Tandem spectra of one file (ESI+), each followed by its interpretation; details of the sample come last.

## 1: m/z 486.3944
strong (>30%): 138.0922 [C8H12NO+] 165.0914 [C10H13O2+] 180.1024 [C10H14NO2+] 429.3734 [C29H49O2+ (C2H3NO lost)] 444.3844 [C29H50NO2+ (C2H2O lost)]
medium (5-30%): 57.0705 [C4H9+] 69.0703 [C5H9+] 71.0859 [C5H11+] 83.0859 [C6H11+] 85.1013 [C6H13+] 95.0857 [C7H11+] 97.1015 [C7H13+] 111.1171 [C8H15+] 139.0762 [C8H11O2+] 163.1122 [C11H15O+] 164.0710 [C9H10NO2+] 177.0916 [C11H13O2+] 181.1059 191.1073 [C12H15O2+] 203.1076 [C13H15O2+] 205.1231 [C13H17O2+] 219.1386 [C14H19O2+] 427.3576 [C29H47O2+ (C2H5NO lost)] 428.3619 430.3774 445.3896 486.3950 [precursor]
weak (<5%): 81.0702 [C6H9+]
Interpretation: Ion formula C31H52NO3+; adduct and structure open. Confidence 0.91. Elutes at 6.9 min.

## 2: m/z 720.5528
strong (>30%): 184.0741 [C5H15NO4P+]
medium (5-30%): 86.0966 [C5H12N+] 185.0776 292.3003 [C20H38N+]
weak (<5%): 125.0004 [C2H6O4P+]
Interpretation: Lipid: PC 31:0 (C39H78NO8P, [M+H]+). Sum composition; the individual chains are not resolved. Elutes at 7.3 min.

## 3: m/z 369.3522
strong (>30%): 81.0701 [C6H9+] 83.0858 [C6H11+] 95.0857 [C7H11+] 107.0858 [C8H11+] 109.1015 [C8H13+] 121.1016 [C9H13+] 133.1017 [C10H13+] 135.1174 [C10H15+] 147.1173 [C11H15+] 149.1329 [C11H17+] 161.1327 [C12H17+] 175.1487 [C13H19+] 369.3521 [precursor]
medium (5-30%): 57.0704 [C4H9+] 67.0546 [C5H7+] 69.0703 [C5H9+] 71.0859 [C5H11+] 93.0700 [C7H9+] 97.1014 [C7H13+] 105.0702 [C8H9+] 111.1172 [C8H15+] 119.0859 [C9H11+] 123.1172 [C9H15+] 148.1207 163.1483 [C12H19+] 189.1643 [C14H21+] 215.1798 [C16H23+] 243.2111 [C18H27+]
Interpretation: Ion formula C27H45+; adduct and structure open. Likely class: Steroids and steroid derivatives. Confidence 1.00. Elutes at 7.2 min.

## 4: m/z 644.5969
strong (>30%): 264.2690 [C18H34N+] 644.5961 [precursor]
medium (5-30%): 57.0704 [C4H9+] 67.0547 [C5H7+] 69.0703 [C5H9+] 81.0702 [C6H9+] 83.0857 [C6H11+] 90.0373 95.0857 [C7H11+] 97.1014 [C7H13+] 109.1015 [C8H13+] 250.2533 [C17H32N+] 252.2689 [C17H34N+] 265.2722 266.2851 [C18H36N+] 267.2876 282.2794 [C18H36NO+] 312.2730 313.2761 348.2937 349.2965 550.5591 [C36H72NO2+ (C4H7NaO lost)] 579.5915
weak (<5%): 60.0449 [C2H6NO+] 71.0859 [C5H11+] 82.0653 [C5H8N+] 350.2894 580.5933
Interpretation: [M+Na]+ of Cer 40:1;O2, C40H79NO3. Another ion of the same compound would help confirm this. Confidence 0.91. Elutes at 7.3 min.

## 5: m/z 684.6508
strong (>30%): 60.0449 [C2H6NO+] 264.2690 [C18H34N+] 282.2796 [C18H36NO+]
medium (5-30%): 56.0500 [C3H6N+] 57.0704 [C4H9+] 67.0547 [C5H7+] 69.0703 [C5H9+] 71.0859 [C5H11+] 81.0702 [C6H9+] 83.0858 [C6H11+] 86.0602 [C4H8NO+] 93.0700 [C7H9+] 95.0857 [C7H11+] 97.1014 [C7H13+] 109.1015 [C8H13+] 121.1017 [C9H13+] 252.2690 [C17H34N+] 265.2529 [C18H33O+] 265.2721 270.2794 [C17H36NO+] 283.2829 300.2902 [C18H38NO2+] 310.3108 [C20H40NO+] 648.6304 [C42H82NO3+ (2 H2O lost)] 666.6407 [C42H84NO4+ (H2O lost)] 667.6446
weak (<5%): 90.0551 [C3H8NO2+] 135.1174 [C10H15+]
Interpretation: Likely formula C42H85NO5 ([M+H]+, ion C42H86NO5+). Likely class: Sphingolipids. Confidence 0.99. Elutes at 7.0 min.

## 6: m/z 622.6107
strong (>30%): 264.2690 [C18H34N+] 268.3002 [C18H38N+]
medium (5-30%): 57.0704 [C4H9+] 69.0703 [C5H9+] 82.0654 [C5H8N+] 97.1014 [C7H13+] 236.2377 [C16H30N+] 250.2532 [C17H32N+] 252.2692 [C17H34N+] 254.2850 [C17H36N+] 265.2725 269.3036 282.2795 [C18H36NO+] 354.3733 [C23H48NO+]
weak (<5%): 60.0449 67.0546 71.0859 81.0701 [C6H9+] 83.0857 [C6H11+] 95.0857 [C7H11+] 109.1016 237.2411 266.2865 286.3107 [C18H40NO+] 310.3108 [C20H40NO+] 340.3578 604.6447
Interpretation: Likely formula C40H79NO3 ([M+H]+, ion C40H80NO3+). Likely class: Sphingolipids. Confidence 0.95. Elutes at 6.9 min.

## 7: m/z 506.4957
strong (>30%): 264.2690 [C18H34N+]
medium (5-30%): 82.0654 [C5H8N+] 236.2376 [C16H30N+] 250.2533 [C17H32N+] 252.2691 [C17H34N+] 265.2725 282.2797 [C18H36NO+]
weak (<5%): 81.0702 95.0857 251.2567 506.4944 [precursor]
Interpretation: ceramide; Cer 18:1;O2/15:0; C33H65NO3; [M+H-H2O]+. Elutes at 7.1 min.

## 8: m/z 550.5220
strong (>30%): 250.2533 [C17H32N+]
medium (5-30%): 82.0654 [C5H8N+] 238.2533 [C16H32N+] 251.2567 264.2690 [C18H34N+] 268.2639 [C17H34NO+]
weak (<5%): 81.0701 95.0857 236.2377 282.2795
Interpretation: Likely formula C35H67NO3 ([M+H]+, ion C35H68NO3+). Likely class: Sphingolipids. Confidence 0.97. Elutes at 7.3 min.

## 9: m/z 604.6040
strong (>30%): 236.2377 [C16H30N+] 264.2690 [C18H34N+]
medium (5-30%): 82.0654 [C5H8N+] 237.2410 250.2533 [C17H32N+] 252.2691 [C17H34N+] 254.2483 [C16H32NO+] 265.2724 282.2796 [C18H36NO+]
weak (<5%): 81.0701 95.0857 224.2377 [C15H30N+]
Interpretation: Lipid: Cer 40:1;O2 (C40H79NO3, [M+H-H2O]+). Elutes at 7.4 min.

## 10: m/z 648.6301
strong (>30%): 264.2690 [C18H34N+]
medium (5-30%): 252.2689 [C17H34N+] 265.2724 282.2795 [C18H36NO+]
weak (<5%): 82.0654 [C5H8N+] 95.0857 278.2848
Interpretation: Cer 18:1;O2/24:1, C42H81NO3, [M+H]+; ceramide by its class-specific fragments. Double-bond positions are not determined. Elutes at 7.0 min.

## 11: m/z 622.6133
strong (>30%): 236.2376 [C16H30N+] 264.2689 [C18H34N+]
medium (5-30%): 82.0653 [C5H8N+] 237.2411 250.2533 [C17H32N+] 252.2690 [C17H34N+] 265.2723 268.3001 [C18H38N+] 282.2795 [C18H36NO+]
weak (<5%): 60.0449 67.0546 81.0701 [C6H9+] 95.0857 [C7H11+] 224.2376 254.2482 606.6190
Interpretation: Level 3: Cer 40:1;O2 | C40H79NO3 | [M+H]+. Elutes at 7.3 min.

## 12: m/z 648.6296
strong (>30%): 264.2691 [C18H34N+]
medium (5-30%): 82.0654 [C5H8N+] 252.2691 [C17H34N+] 262.2533 [C18H32N+] 265.2725 282.2797 [C18H36NO+]
weak (<5%): 60.0449 [C2H6NO+] 81.0701 95.0858 [C7H11+] 184.0740 250.2534
Interpretation: Lipid: Cer 18:1;O2/24:1 (C42H81NO3, [M+H]+). Elutes at 7.4 min.

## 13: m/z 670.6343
strong (>30%): 60.0449 [C2H6NO+] 264.2690 [C18H34N+] 282.2796 [C18H36NO+]
medium (5-30%): 56.0500 [C3H6N+] 57.0705 [C4H9+] 67.0547 [C5H7+] 69.0703 [C5H9+] 71.0859 [C5H11+] 81.0701 [C6H9+] 83.0858 [C6H11+] 86.0602 [C4H8NO+] 93.0700 [C7H9+] 95.0857 [C7H11+] 97.1014 [C7H13+] 109.1015 [C8H13+] 121.1017 [C9H13+] 252.2690 [C17H34N+] 265.2529 [C18H33O+] 265.2722 270.2795 [C17H36NO+] 283.2831 300.2902 [C18H38NO2+] 301.2934 652.6232 653.6273
weak (<5%): 85.1014 [C6H13+] 90.0552 [C3H8NO2+] 107.0859 [C8H11+]
Interpretation: Ion formula C41H84NO5+; adduct and structure open. Likely class: Sphingolipids. Confidence 0.99. Elutes at 7.4 min.

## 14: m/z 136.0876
strong (>30%): 55.0422 136.0876 [precursor]
medium (5-30%): 53.9980 54.0344 [C3H4N+ (C4H6N2 lost)] 56.0137 68.0499 [C4H6N+ (C3H4N2 lost)] 69.0452 [C3H5N2+ (C4H5N lost)] 94.0653 [C6H8N+ (CH2N2 lost)] 95.0606 [C5H7N2+ (C2H3N lost)] 96.0446 96.0558 [C4H6N3+ (C3H4 lost)] 96.0684 97.0399 97.0763 [C5H9N2+ (C2HN lost)] 109.0764 [C6H9N2+ (HCN lost)] 110.0716 [C5H8N3+ (C2H2 lost)] 111.0556 119.0609 [C7H7N2+ (NH3 lost)]
weak (<5%): 56.0500 [C3H6N+ (C4H4N2 lost)] 67.0296 [C3H3N2+ (C4H7N lost)] 83.0606 [C4H7N2+ (C3H3N lost)] 95.0243 96.0809 [C6H10N+ (CN2 lost)] 109.0399 110.0603 120.0448 120.0559 [C6H6N3+ (CH4 lost)] 121.0765
Interpretation: Ion formula C7H10N3+; adduct and structure open. Confidence 0.94. Elutes at 7.4 min.

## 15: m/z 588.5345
strong (>30%): 264.2691 [C18H34N+]
medium (5-30%): 82.0654 [C5H8N+] 252.2690 [C17H34N+] 265.2725 282.2795 [C18H36NO+]
weak (<5%): 67.0546 81.0702 [C6H9+] 95.0857 [C7H11+] 570.5249
Interpretation: Likely formula C38H69NO3 ([M+H]+, ion C38H70NO3+). Likely class: Sphingolipids. Confidence 0.99. Elutes at 7.0 min.

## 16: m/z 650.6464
strong (>30%): 264.2691 [C18H34N+]
medium (5-30%): 60.0449 [C2H6NO+] 82.0654 [C5H8N+] 95.0857 [C7H11+] 236.2377 [C16H30N+] 250.2535 [C17H32N+] 252.2690 [C17H34N+] 265.2725 282.2797 [C18H36NO+] 292.3005 [C20H38N+]
weak (<5%): 56.0501 57.0704 67.0547 69.0703 81.0702 [C6H9+] 266.2851 278.2851 282.3153 284.2958 [C18H38NO+] 368.3891
Interpretation: ceramide; Cer 18:1;O2/24:0; C42H83NO3; [M+H]+. Elutes at 7.0 min.

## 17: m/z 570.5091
strong (>30%): 60.0449 [C2H6NO+] 81.0702 [C6H9+] 95.0857 [C7H11+] 109.1016 [C8H13+] 238.2533 [C16H32N+] 256.2639 [C16H34NO+] 264.2691 [C18H34N+] 272.2588 [C16H34NO2+] 510.4903 [C32H64NO3+ (C2H4O2 lost)] 511.4936 552.5012 [C34H66NO4+ (H2O lost)]
medium (5-30%): 55.0548 [C4H7+] 57.0704 [C4H9+] 67.0547 [C5H7+] 69.0703 [C5H9+] 70.0655 [C4H8N+] 71.0859 [C5H11+] 83.0858 [C6H11+] 97.1014 [C7H13+] 123.1172 [C9H15+] 226.2534 [C15H32N+] 239.2567 257.2673 265.2723 282.2796 [C18H36NO+] 283.2832 492.4786 [C32H62NO2+ (C2H6O3 lost)] 553.5048
Interpretation: Best ion formula, uncertain: C34H68NO5+. Confidence 0.55. Elutes at 7.1 min.
Ranked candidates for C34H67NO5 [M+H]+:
  CCCCCCCCCCCCCCC(OC(C)=O)C(=O)NC(CO)C(O)CCCCCCCCCCCCC (in silico): 0.11
  something else: 0.89

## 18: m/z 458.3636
strong (>30%): 95.0857 [C7H11+] 458.3636 [precursor]
medium (5-30%): 57.0704 69.0703 [C5H9+] 71.0859 [C5H11+] 81.0701 [C6H9+] 83.0858 [C6H11+] 93.0700 [C7H9+] 97.1013 [C7H13+] 105.0702 [C8H9+] 107.0858 [C8H11+] 109.1015 [C8H13+] 111.1172 [C8H15+] 119.0860 [C9H11+] 121.1016 [C9H13+] 123.1173 [C9H15+] 131.0861 [C10H11+] 133.1018 [C10H13+] 135.1174 [C10H15+] 145.1017 [C11H13+] 147.1174 [C11H15+] 149.1328 [C11H17+] 159.1171 [C12H15+] 161.1326 [C12H17+] 171.1172 [C13H15+] 185.1333 [C14H17+] 369.3520 [C27H45+ (C2H3NO3 lost)] 442.3686
Interpretation: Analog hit: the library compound | CC(C)CCCC(C)C1CCC2C3CC=C4CC(NC(CO)C(=O)O)CCC4(C)C3CCC12C | [M+H]+ | delta -16.0313 | -CH4. Likely C29H47NO3, observed as [M+H]+. Treat the relationship as a lead only. Elutes at 7.3 min.

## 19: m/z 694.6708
strong (>30%): 60.0449 [C2H6NO+] 264.2690 [C18H34N+] 292.3003 [C20H38N+]
medium (5-30%): 56.0500 [C3H6N+] 57.0704 [C4H9+] 67.0546 [C5H7+] 69.0703 [C5H9+] 71.0859 [C5H11+] 81.0701 [C6H9+] 82.0654 [C5H8N+] 83.0857 [C6H11+] 93.0700 [C7H9+] 95.0857 [C7H11+] 97.1014 [C7H13+] 109.1016 [C8H13+] 250.2533 [C17H32N+] 252.2690 [C17H34N+] 265.2724 280.3003 [C19H38N+] 282.2795 [C18H36NO+] 283.2835 293.3035 310.3109 [C20H40NO+] 328.3214 [C20H42NO2+] 676.6587 678.6818
weak (<5%): 121.1018 [C9H13+] 184.0739
Interpretation: Likely formula C44H87NO4 ([M+H]+, ion C44H88NO4+). Likely class: Sphingolipids. Confidence 0.93. Elutes at 7.3 min.

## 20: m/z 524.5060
strong (>30%): 250.2532 [C17H32N+] 264.2689 [C18H34N+]
medium (5-30%): 82.0653 [C5H8N+] 238.2532 [C16H32N+] 251.2566 252.2694 [C17H34N+] 265.2723 268.2637 [C17H34NO+] 282.2794 [C18H36NO+]
weak (<5%): 81.0701 95.0856 506.4953 [C33H64NO2+ (H2O lost)]
Interpretation: Fragments are those of a ceramide. Mass fits Cer 33:1;O2, C33H65NO3, as [M+H]+. Sum composition; the individual chains are not resolved. Elutes at 7.2 min.

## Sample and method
Source: Mus musculus
Instrument: Q-Exactive
Genotype: Apoe knockout
Material: feces
Study: ApoEKO IHC mousegut
